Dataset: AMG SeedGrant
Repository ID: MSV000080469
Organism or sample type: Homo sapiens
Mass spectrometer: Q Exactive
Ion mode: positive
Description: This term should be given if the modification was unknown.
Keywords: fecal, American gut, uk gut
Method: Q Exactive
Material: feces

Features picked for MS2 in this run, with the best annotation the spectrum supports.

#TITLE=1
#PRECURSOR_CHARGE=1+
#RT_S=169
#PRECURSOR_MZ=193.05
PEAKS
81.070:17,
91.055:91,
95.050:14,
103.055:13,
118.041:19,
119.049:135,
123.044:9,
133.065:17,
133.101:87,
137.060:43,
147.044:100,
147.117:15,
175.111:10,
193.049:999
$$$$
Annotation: Formula C10H8O4, ion [M+H]+. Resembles 4-Methylesculetin (Cc1cc(=O)oc2cc(O)c(O)cc12) but not peak for peak; possibly an isomer. Belongs to Phenylpropanoids and polyketides > Coumarins and derivatives.
Peak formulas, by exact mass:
91.055 C7H7+
95.050 C6H7O+ loss of C4H2O3
103.055 C8H7+ loss of C2H2O4
119.049 C8H7O+ loss of C2H2O3
123.044 C7H7O2+ loss of C3H2O2
137.060 C8H9O2+ loss of C2O2
147.044 C9H7O2+ loss of CH2O2
193.049 C10H9O4+ (precursor)

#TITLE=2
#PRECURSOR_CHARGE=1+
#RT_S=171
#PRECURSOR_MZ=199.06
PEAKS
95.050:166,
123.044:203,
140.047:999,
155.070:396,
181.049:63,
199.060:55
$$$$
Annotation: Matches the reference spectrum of Syringic acid. Formula C9H10O5, ion [M+H]+, structure COc1cc(C(=O)O)cc(OC)c1O. Class: Benzenoids / Benzene and substituted derivatives.
Peak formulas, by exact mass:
95.050 C6H7O+
123.044 C7H7O2+ loss of C2H4O3
140.047 C7H8O3+•
155.070 C8H11O3+ loss of CO2
181.049 C9H9O4+ loss of H2O
199.060 C9H11O5+ (precursor)

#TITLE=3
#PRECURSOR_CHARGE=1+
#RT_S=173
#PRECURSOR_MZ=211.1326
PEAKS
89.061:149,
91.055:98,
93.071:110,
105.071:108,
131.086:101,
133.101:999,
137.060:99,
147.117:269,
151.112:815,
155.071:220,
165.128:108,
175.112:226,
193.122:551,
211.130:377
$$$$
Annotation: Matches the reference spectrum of Jasmonic acid. Formula C12H18O3, ion [M+H]+, structure CCC=CCC1C(=O)CCC1CC(=O)O. Belongs to Fatty Acyls.
Peak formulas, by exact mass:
91.055 C7H7+
93.071 C7H9+
105.071 C8H9+
131.086 C10H11+ loss of C2H8O3
137.060 C8H9O2+ loss of C4H10O
147.117 C11H15+ loss of CH2O2 + H2O
151.112 C10H15O+ (piece *C1CCC(=O)C1CC=CCC)
155.071 C8H11O3+ (piece *CC1C(=O)CCC1CC(=O)O)
165.128 C11H17O+ loss of CH2O2
175.112 C12H15O+ loss of 2 H2O
193.122 C12H17O2+ loss of H2O

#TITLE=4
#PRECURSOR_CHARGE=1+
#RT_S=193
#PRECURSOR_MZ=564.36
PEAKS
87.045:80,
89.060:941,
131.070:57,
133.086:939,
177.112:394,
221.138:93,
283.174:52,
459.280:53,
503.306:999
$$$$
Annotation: Level 4: C24H50O13 | [M+NH4]+.
Peak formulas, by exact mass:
87.045 C4H7O2+
89.060 C4H9O2+
131.070 C6H11O3+
177.112 C8H17O4+
221.138 C10H21O5+
283.174 C12H27O7+
459.280 C20H43O11+
503.306 C22H47O12+ loss of C2H7NO

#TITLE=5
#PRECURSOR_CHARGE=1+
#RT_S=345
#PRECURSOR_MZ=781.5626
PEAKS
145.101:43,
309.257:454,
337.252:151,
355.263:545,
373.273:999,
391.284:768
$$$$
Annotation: Tentative: 12-Ketolithocholic acid (C24H38O4, [2M+H]+), C(CC(=O)O)C(C)C1CCC2C3CCC4CC(O)CCC4(C)C3CC(=O)C12C, or a close isomer. Class: Steroids and steroid derivatives.
Peak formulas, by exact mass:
309.257 C23H33+
337.252 C24H33O+
355.263 C24H35O2+
373.273 C24H37O3+
391.284 C24H39O4+

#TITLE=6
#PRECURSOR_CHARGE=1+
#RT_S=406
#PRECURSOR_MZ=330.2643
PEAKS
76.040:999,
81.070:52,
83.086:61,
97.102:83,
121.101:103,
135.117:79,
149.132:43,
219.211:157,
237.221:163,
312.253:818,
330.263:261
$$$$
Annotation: 3-hydroxyhexadecanoyl glycine, C18H35NO4, [M+H]+, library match (level 2). SMILES CCCCCCCCCCCCCC(O)CC(=O)NCC(=O)O Chain, branch and double-bond positions are not determined. Belongs to Carboxylic acids and derivatives.
Peak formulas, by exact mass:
76.040 C2H6NO2+
81.070 C6H9+
83.086 C6H11+
97.102 C7H13+
121.101 C9H13+
135.117 C10H15+
149.132 C11H17+
219.211 C16H27+
237.221 C16H29O+ loss of C2H7NO3
312.253 C18H34NO3+ loss of H2O
330.263 C18H36NO4+ (precursor)

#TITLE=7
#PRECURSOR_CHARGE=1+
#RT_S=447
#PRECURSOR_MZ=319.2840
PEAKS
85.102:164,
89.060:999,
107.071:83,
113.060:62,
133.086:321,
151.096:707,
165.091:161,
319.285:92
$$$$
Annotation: C18H38O4, [M+H]+: Triethylene Glycol Monododecyl Ether or an isomer (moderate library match). CCCCCCCCCCCCOCCOCCOCCO The spectrum does not place double bonds or branches.
Peak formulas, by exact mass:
85.102 C6H13+
107.071 C4H11O3+
151.096 C6H15O4+
319.285 C18H39O4+ (precursor)

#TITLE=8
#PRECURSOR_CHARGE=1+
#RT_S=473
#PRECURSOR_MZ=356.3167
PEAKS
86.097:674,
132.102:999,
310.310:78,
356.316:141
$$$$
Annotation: [M+H]+ of C21H41NO3; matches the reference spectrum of CCCCCCCCCCCCCCC(=O)NC(CC(C)C)C(=O)O. The spectrum does not place double bonds or branches.
Peak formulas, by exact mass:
86.097 C5H12N+
132.102 C6H14NO2+
310.310 C20H40NO+ loss of CH2O2
356.316 C21H42NO3+ (precursor)

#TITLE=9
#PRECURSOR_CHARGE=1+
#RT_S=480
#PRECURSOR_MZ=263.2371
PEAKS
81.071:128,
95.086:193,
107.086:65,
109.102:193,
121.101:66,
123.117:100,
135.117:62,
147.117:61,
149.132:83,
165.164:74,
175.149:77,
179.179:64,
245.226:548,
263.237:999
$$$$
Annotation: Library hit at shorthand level: FA 18:2 | C18H32O2 | [M+H-H2O]+. (fatty acid).
Peak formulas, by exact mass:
81.071 C6H9+
95.086 C7H11+
107.086 C8H11+
109.102 C8H13+
121.101 C9H13+
123.117 C9H15+
135.117 C10H15+
147.117 C11H15+
149.132 C11H17+
165.164 C12H21+ loss of C6H10O
175.149 C13H19+ loss of C5H12O
179.179 C13H23+ loss of C5H8O
245.226 C18H29+ loss of H2O
263.237 C18H31O+ (precursor)

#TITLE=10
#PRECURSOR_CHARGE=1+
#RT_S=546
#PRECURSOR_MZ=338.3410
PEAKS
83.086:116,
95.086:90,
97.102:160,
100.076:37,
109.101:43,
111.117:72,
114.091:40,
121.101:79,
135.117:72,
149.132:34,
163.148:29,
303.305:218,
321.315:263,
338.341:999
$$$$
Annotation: C22H43NO, [M+H]+: O=C(CCCCCCCCCCCCCCCN)C1CCCCC1 or an isomer (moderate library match). Chain, branch and double-bond positions are not determined.
Peak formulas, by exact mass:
83.086 C6H11+
95.086 C7H11+
97.102 C7H13+
100.076 C5H10NO+
109.101 C8H13+
111.117 C8H15+
114.091 C6H12NO+
121.101 C9H13+
135.117 C10H15+
149.132 C11H17+
163.148 C12H19+
303.305 C22H39+ loss of H2O + NH3
321.315 C22H41O+ loss of NH3
338.341 C22H44NO+ (precursor)

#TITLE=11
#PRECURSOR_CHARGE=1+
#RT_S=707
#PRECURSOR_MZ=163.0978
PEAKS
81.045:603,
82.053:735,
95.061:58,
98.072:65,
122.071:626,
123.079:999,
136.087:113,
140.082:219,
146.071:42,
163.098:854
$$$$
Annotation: Level 2: C8H12N4O | [M+H-H2O]+ | CCc1noc(C2CN=CNC2)n1 Stereochemistry is not determined. Belongs to Organoheterocyclic compounds.
Peak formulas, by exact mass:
81.045 C4H5N2+ loss of C4H6N2
122.071 C6H8N3+ loss of C2H3N
123.079 C6H9N3+•
136.087 C7H10N3+ loss of HCN
163.098 C8H11N4+ (precursor)
